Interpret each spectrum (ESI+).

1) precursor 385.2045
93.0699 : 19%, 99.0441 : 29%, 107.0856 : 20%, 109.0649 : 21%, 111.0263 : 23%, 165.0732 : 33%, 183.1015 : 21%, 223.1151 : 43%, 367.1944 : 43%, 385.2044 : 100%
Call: Level 4: C20H33O5S+. Elutes at 392 s.
Peaks:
  93.0699 C7H9+
  99.0441 C5H7O2+
  107.0856 C8H11+
  109.0649 C7H9O+
  111.0263 C6H7S+
  165.0732 C10H13S+
  223.1151 C13H19OS+ (loss of C7H14O4)
  367.1944 C20H31O4S+ (loss of H2O)
  385.2044 precursor

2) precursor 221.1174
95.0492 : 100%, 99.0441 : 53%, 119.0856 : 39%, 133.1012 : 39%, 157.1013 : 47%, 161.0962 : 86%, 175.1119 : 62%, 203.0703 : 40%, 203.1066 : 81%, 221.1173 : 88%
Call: Level 3: related to the [M+H-H2O]+ ion of artemisinin, CC1CCC2C(C)C(=O)OC3OC4(C)CCC1C32OO4, with -C2H4O (-44.0262 Da). Ion formula C13H17O3+. The scaffold is a hypothesis. Elutes at 357 s.
Peaks:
  95.0492 C6H7O+ (loss of C7H10O2)
  119.0856 C9H11+ (loss of C4H6O3)
  157.1013 C12H13+ (loss of CH2O2 + H2O)
  161.0962 C11H13O+ (loss of C2H4O2)
  175.1119 C12H15O+ (loss of CH2O2)
  203.1066 C13H15O2+ (loss of H2O)
  221.1173 precursor

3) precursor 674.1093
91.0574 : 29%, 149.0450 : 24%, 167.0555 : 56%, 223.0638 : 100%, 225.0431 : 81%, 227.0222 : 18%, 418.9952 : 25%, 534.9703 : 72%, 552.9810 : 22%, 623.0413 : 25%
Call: Not annotated. Elutes at 684 s.

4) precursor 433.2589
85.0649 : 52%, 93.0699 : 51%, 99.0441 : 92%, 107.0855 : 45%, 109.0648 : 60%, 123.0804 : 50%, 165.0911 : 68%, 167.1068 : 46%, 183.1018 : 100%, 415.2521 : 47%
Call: The ion is C25H37O6+. Elutes at 528 s.
Peaks:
  85.0649 C5H9O+
  93.0699 C7H9+
  99.0441 C5H7O2+
  107.0855 C8H11+
  109.0648 C7H9O+

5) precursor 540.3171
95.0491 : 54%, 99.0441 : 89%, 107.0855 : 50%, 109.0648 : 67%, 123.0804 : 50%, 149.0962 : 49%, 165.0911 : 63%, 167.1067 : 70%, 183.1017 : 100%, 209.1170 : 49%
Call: C28H46NO9+; most likely C28H42O9 as [M+NH4]+. No structure assigned. Elutes at 566 s.
Peaks:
  95.0491 C6H7O+
  99.0441 C5H7O2+
  107.0855 C8H11+
  109.0648 C7H9O+
  209.1170 C12H17O3+

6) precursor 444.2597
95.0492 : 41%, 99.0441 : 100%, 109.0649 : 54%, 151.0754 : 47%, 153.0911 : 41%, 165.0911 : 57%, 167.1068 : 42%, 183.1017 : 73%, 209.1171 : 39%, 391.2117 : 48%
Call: C22H38NO8+; most likely C22H34O8 as [M+NH4]+. No structure assigned. Elutes at 376 s.
Peaks:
  95.0492 C6H7O+
  99.0441 C5H7O2+
  109.0649 C7H9O+
  209.1171 C12H17O3+
  391.2117 C22H31O6+ (loss of 2 H2O + NH3)

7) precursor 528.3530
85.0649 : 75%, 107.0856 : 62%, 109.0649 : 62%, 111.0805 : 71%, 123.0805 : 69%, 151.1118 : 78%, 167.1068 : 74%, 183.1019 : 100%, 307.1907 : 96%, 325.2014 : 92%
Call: C28H50NO8+; most likely C28H46O8 as [M+NH4]+. No structure assigned. Elutes at 641 s.
Peaks:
  85.0649 C5H9O+
  107.0856 C8H11+
  109.0649 C7H9O+
  111.0805 C7H11O+
  151.1118 C10H15O+
  307.1907 C18H27O4+
  325.2014 C18H29O5+

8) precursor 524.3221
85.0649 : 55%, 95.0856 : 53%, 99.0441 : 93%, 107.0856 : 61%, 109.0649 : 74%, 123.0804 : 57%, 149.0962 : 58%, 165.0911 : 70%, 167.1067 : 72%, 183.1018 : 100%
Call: C28H46NO8+; most likely C28H42O8 as [M+NH4]+. No structure assigned. Elutes at 593 s.
Peaks:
  85.0649 C5H9O+
  95.0856 C7H11+
  99.0441 C5H7O2+
  107.0856 C8H11+
  109.0649 C7H9O+

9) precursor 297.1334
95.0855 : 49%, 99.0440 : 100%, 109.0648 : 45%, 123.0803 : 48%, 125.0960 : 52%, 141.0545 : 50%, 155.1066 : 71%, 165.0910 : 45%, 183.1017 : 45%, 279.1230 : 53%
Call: The ion is C15H21O6+. Elutes at 342 s.
Peaks:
  95.0855 C7H11+
  99.0440 C5H7O2+ (loss of C10H14O4)
  109.0648 C7H9O+ (loss of C8H12O5)
  141.0545 C7H9O3+ (loss of C8H12O3)
  155.1066 C9H15O2+ (loss of C6H6O4)
  279.1230 C15H19O5+ (loss of H2O)

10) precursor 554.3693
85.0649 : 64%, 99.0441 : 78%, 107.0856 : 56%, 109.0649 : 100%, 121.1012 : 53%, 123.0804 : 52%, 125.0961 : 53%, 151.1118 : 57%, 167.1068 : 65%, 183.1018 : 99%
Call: C30H52NO8+; most likely C30H48O8 as [M+NH4]+. No structure assigned. Elutes at 635 s.
Peaks:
  85.0649 C5H9O+
  99.0441 C5H7O2+
  107.0856 C8H11+
  109.0649 C7H9O+
  151.1118 C10H15O+

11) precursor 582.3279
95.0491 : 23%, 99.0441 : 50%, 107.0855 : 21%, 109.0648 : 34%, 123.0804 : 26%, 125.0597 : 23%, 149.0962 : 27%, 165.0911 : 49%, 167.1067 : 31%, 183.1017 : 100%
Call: C30H48NO10+; most likely C30H44O10 as [M+NH4]+. No structure assigned. Elutes at 536 s.
Peaks:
  95.0491 C6H7O+
  99.0441 C5H7O2+
  107.0855 C8H11+
  109.0648 C7H9O+

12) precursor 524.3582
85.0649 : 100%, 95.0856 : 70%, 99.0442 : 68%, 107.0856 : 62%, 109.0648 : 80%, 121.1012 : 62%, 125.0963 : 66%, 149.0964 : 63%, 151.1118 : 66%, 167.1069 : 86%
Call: C29H50NO7+; most likely C29H46O7 as [M+NH4]+. No structure assigned. Elutes at 651 s.
Peaks:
  85.0649 C5H9O+
  95.0856 C7H11+
  99.0442 C5H7O2+
  107.0856 C8H11+
  109.0648 C7H9O+
  151.1118 C10H15O+

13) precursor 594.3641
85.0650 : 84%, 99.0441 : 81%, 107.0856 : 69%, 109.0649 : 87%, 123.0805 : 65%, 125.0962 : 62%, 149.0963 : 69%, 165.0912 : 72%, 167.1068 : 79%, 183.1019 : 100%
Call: C32H52NO9+; most likely C32H48O9 as [M+NH4]+. No structure assigned. Elutes at 618 s.
Peaks:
  85.0650 C5H9O+
  99.0441 C5H7O2+
  107.0856 C8H11+
  109.0649 C7H9O+

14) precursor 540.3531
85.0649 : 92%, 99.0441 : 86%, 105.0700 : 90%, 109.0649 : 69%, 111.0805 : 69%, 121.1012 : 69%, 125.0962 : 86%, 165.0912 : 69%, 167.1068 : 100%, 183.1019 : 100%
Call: C29H50NO8+; most likely C29H46O8 as [M+NH4]+. No structure assigned. Elutes at 632 s.
Peaks:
  85.0649 C5H9O+
  99.0441 C5H7O2+
  105.0700 C8H9+
  109.0649 C7H9O+
  111.0805 C7H11O+

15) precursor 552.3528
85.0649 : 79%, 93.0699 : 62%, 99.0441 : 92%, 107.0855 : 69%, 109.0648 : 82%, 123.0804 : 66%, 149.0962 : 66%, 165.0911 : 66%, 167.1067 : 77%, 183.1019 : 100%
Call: C30H50NO8+; most likely C30H46O8 as [M+NH4]+. No structure assigned. Elutes at 622 s.
Peaks:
  85.0649 C5H9O+
  93.0699 C7H9+
  99.0441 C5H7O2+
  107.0855 C8H11+
  109.0648 C7H9O+

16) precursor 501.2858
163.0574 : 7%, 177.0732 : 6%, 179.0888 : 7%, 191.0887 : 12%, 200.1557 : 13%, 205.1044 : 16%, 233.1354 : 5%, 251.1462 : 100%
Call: Not annotated. Elutes at 564 s.

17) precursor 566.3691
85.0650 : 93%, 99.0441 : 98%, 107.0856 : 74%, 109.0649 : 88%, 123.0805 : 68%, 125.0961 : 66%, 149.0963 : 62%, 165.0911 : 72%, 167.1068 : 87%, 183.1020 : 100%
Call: The ion is C31H52NO8+. Elutes at 625 s.
Peaks:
  85.0650 C5H9O+
  99.0441 C5H7O2+
  107.0856 C8H11+
  109.0649 C7H9O+

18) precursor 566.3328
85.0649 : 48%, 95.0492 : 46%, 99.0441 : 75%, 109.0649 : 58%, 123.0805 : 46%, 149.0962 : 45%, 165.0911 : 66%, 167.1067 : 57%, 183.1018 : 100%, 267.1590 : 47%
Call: C30H48NO9+; most likely C30H44O9 as [M+NH4]+. No structure assigned. Elutes at 586 s.
Peaks:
  85.0649 C5H9O+
  95.0492 C6H7O+
  99.0441 C5H7O2+
  109.0649 C7H9O+
  267.1590 C15H23O4+

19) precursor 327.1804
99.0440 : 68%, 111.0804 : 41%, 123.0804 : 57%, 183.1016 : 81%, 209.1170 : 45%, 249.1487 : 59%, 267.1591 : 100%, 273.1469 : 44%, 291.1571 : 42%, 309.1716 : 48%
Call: The ion is C17H27O6+. Elutes at 411 s.
Peaks:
  99.0440 C5H7O2+
  111.0804 C7H11O+
  209.1170 C12H17O3+ (loss of C5H10O3)
  249.1487 C15H21O3+ (loss of C2H6O3)
  267.1591 C15H23O4+ (loss of C2H4O2)

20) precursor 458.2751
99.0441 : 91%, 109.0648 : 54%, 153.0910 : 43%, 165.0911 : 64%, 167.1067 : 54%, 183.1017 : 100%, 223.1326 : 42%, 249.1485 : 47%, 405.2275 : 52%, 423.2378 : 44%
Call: C23H40NO8+; most likely C23H36O8 as [M+NH4]+. No structure assigned. Elutes at 407 s.
Peaks:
  99.0441 C5H7O2+
  109.0648 C7H9O+
  223.1326 C13H19O3+
  249.1485 C15H21O3+
  405.2275 C23H33O6+ (loss of 2 H2O + NH3)
  423.2378 C23H35O7+ (loss of H2O + NH3)

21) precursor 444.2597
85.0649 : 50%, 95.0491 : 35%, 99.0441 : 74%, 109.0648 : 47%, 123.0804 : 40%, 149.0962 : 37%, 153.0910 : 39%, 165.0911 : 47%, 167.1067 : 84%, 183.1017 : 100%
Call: C22H38NO8+; most likely C22H34O8 as [M+NH4]+. No structure assigned. Elutes at 455 s.
Peaks:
  85.0649 C5H9O+
  95.0491 C6H7O+
  99.0441 C5H7O2+
  109.0648 C7H9O+

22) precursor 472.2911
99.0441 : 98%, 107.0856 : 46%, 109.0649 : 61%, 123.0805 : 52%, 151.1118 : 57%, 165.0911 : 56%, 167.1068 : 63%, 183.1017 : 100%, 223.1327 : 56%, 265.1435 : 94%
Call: C24H42NO8+; most likely C24H38O8 as [M+NH4]+. No structure assigned. Elutes at 539 s.
Peaks:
  99.0441 C5H7O2+
  107.0856 C8H11+
  109.0649 C7H9O+
  151.1118 C10H15O+
  223.1327 C13H19O3+
  265.1435 C15H21O4+

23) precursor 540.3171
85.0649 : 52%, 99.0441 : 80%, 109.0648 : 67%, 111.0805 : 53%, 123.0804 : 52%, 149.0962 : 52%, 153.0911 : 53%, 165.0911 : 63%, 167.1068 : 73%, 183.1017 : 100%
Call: C28H46NO9+; most likely C28H42O9 as [M+NH4]+. No structure assigned. Elutes at 586 s.
Peaks:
  85.0649 C5H9O+
  99.0441 C5H7O2+
  109.0648 C7H9O+
  111.0805 C7H11O+

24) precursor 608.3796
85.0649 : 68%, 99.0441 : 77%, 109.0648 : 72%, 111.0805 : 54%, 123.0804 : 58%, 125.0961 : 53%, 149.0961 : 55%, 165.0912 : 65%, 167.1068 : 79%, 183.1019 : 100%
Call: C33H54NO9+; most likely C33H50O9 as [M+NH4]+. No structure assigned. Elutes at 627 s.
Peaks:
  85.0649 C5H9O+
  99.0441 C5H7O2+
  109.0648 C7H9O+
  111.0805 C7H11O+

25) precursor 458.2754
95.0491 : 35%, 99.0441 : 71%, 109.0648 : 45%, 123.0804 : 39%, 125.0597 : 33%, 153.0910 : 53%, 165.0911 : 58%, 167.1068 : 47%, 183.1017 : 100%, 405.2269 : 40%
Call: C23H40NO8+; most likely C23H36O8 as [M+NH4]+. No structure assigned. Elutes at 433 s.
Peaks:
  95.0491 C6H7O+
  99.0441 C5H7O2+
  109.0648 C7H9O+
  405.2269 C23H33O6+ (loss of 2 H2O + NH3)

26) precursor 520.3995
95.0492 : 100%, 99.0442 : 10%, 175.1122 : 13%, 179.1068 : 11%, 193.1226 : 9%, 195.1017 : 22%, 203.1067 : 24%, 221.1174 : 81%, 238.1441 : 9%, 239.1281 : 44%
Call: Best ion formula, uncertain: C31H54NO5+. Elutes at 703 s.
Peaks:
  95.0492 C6H7O+
  99.0442 C5H7O2+
  175.1122 C12H15O+
  179.1068 C11H15O2+
  193.1226 C12H17O2+
  195.1017 C11H15O3+
  203.1067 C13H15O2+
  221.1174 C13H17O3+
  238.1441 C13H20NO3+
  239.1281 C13H19O4+

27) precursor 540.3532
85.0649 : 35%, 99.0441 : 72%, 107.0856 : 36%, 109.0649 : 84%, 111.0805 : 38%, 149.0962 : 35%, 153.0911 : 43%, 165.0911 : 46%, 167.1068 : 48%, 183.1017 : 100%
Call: C29H50NO8+; most likely C29H46O8 as [M+NH4]+. No structure assigned. Elutes at 595 s.
Peaks:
  85.0649 C5H9O+
  99.0441 C5H7O2+
  107.0856 C8H11+
  109.0649 C7H9O+
  111.0805 C7H11O+

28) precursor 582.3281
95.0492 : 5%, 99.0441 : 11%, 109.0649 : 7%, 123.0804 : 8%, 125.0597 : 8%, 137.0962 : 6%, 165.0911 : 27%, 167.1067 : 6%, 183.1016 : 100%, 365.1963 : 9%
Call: C30H48NO10+; most likely C30H44O10 as [M+NH4]+. No structure assigned. Elutes at 508 s.
Peaks:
  95.0492 C6H7O+
  99.0441 C5H7O2+
  109.0649 C7H9O+
  365.1963 C20H29O6+

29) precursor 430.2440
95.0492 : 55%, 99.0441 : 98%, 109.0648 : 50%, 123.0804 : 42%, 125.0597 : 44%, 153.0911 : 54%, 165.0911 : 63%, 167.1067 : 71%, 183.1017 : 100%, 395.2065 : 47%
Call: C21H36NO8+; most likely C21H32O8 as [M+NH4]+. No structure assigned. Elutes at 396 s.
Peaks:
  95.0492 C6H7O+
  99.0441 C5H7O2+
  109.0648 C7H9O+
  395.2065 C21H31O7+ (loss of H2O + NH3)

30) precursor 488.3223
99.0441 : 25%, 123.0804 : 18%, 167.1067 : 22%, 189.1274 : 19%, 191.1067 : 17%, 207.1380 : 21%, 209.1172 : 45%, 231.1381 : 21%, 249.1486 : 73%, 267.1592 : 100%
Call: C25H46NO8+; most likely C25H42O8 as [M+NH4]+. No structure assigned. Elutes at 573 s.
Peaks:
  99.0441 C5H7O2+
  189.1274 C13H17O+
  191.1067 C12H15O2+
  207.1380 C13H19O2+
  209.1172 C12H17O3+
  231.1381 C15H19O2+
  249.1486 C15H21O3+
  267.1592 C15H23O4+

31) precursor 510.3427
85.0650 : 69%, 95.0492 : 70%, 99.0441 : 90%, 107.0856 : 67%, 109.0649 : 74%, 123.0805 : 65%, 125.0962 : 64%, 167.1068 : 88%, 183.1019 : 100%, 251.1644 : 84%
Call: C28H48NO7+; most likely C28H44O7 as [M+NH4]+. No structure assigned. Elutes at 614 s.
Peaks:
  85.0650 C5H9O+
  95.0492 C6H7O+
  99.0441 C5H7O2+
  107.0856 C8H11+
  109.0649 C7H9O+
  251.1644 C15H23O3+

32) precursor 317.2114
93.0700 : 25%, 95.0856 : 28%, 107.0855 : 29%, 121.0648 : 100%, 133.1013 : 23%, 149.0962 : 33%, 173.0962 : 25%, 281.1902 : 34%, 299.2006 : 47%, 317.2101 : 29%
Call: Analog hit: FA 18:4;O | [M+H-H2O]+ | delta +42.0106 | +C2H2O. Ion formula C20H29O3+. The scaffold is a hypothesis. Elutes at 634 s.
Peaks:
  93.0700 C7H9+
  95.0856 C7H11+
  107.0855 C8H11+
  173.0962 C12H13O+ (loss of C8H16O2)
  299.2006 C20H27O2+ (loss of H2O)
  317.2101 precursor

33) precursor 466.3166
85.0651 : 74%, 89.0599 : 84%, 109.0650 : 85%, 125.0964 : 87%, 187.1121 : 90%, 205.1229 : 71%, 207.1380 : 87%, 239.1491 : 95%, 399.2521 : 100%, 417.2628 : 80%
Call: The ion is C26H44NO6+. Elutes at 671 s.
Peaks:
  85.0651 C5H9O+
  109.0650 C7H9O+
  187.1121 C13H15O+
  205.1229 C13H17O2+
  207.1380 C13H19O2+
  239.1491 C10H23O6+
  399.2521 C25H35O4+ (loss of CH9NO2)
  417.2628 C25H37O5+ (loss of CH7NO)

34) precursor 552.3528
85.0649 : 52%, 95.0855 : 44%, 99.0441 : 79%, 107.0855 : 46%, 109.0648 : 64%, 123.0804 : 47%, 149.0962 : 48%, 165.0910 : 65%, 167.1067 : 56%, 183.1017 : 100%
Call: The ion is C30H50NO8+. Elutes at 586 s.
Peaks:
  85.0649 C5H9O+
  95.0855 C7H11+
  99.0441 C5H7O2+
  107.0855 C8H11+
  109.0648 C7H9O+

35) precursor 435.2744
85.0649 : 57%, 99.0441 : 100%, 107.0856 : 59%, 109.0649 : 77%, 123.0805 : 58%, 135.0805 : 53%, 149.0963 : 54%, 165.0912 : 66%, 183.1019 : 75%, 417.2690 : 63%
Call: The ion is C25H39O6+. Elutes at 547 s.
Peaks:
  85.0649 C5H9O+
  99.0441 C5H7O2+
  107.0856 C8H11+
  109.0649 C7H9O+

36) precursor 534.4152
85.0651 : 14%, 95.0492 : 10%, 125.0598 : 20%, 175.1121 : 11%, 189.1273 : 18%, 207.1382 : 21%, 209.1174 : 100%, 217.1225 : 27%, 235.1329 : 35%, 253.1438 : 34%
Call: Best ion formula, uncertain: C32H56NO5+. Elutes at 697 s.
Peaks:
  85.0651 C5H9O+
  95.0492 C6H7O+
  175.1121 C12H15O+
  189.1273 C13H17O+
  207.1382 C13H19O2+
  209.1174 C12H17O3+
  217.1225 C14H17O2+
  235.1329 C14H19O3+
  253.1438 C14H21O4+

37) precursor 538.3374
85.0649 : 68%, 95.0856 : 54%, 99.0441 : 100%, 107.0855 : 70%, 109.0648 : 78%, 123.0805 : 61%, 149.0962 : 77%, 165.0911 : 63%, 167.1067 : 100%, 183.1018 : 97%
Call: C29H48NO8+; most likely C29H44O8 as [M+NH4]+. No structure assigned. Elutes at 605 s.
Peaks:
  85.0649 C5H9O+
  95.0856 C7H11+
  99.0441 C5H7O2+
  107.0855 C8H11+
  109.0648 C7H9O+

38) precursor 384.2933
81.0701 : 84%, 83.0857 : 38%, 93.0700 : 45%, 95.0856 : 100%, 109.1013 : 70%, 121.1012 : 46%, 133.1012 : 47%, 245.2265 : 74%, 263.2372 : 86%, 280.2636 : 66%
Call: Ion C22H42NO2S+; neutral C22H41NO2S, RDBE 3; structure open. Elutes at 650 s.
Peaks:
  81.0701 C6H9+
  83.0857 C6H11+
  93.0700 C7H9+
  95.0856 C7H11+
  109.1013 C8H13+
  245.2265 C18H29+ (loss of C4H13NO2S)
  263.2372 C18H31O+ (loss of C4H11NOS)
  280.2636 C18H34NO+ (loss of C4H8OS)

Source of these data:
Source given for the study: environmental samples
MS platform: Q Exactive
Study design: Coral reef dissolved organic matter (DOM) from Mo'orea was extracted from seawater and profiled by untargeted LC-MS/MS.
Method: Q Exactive LC-MS/MS, PPL extract
Material: seawater DOM (PPL extract)
Setting: coral reef, Mo'orea
Dataset: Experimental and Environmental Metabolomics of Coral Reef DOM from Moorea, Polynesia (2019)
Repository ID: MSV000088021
